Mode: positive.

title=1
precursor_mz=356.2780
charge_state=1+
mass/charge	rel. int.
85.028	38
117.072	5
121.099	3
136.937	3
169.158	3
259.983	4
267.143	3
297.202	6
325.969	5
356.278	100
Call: Ion formula C20H38NO4+; adduct and structure open. Estimated probability 0.93. Retention 7.2 min.
Peak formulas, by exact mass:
- m/z 85.028 C4H5O2+
- m/z 169.158 C11H21O+
- m/z 297.202 C17H29O4+ (C3H9N lost)
- m/z 356.278 precursor

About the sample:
Source: Mus musculus
Instrument: Bruker impact HD (Q-TOF)
Time: embryonic day 15.5
Data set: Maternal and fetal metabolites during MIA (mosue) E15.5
Tags: pregnancy, microbiome, fetomaternal, E15.5
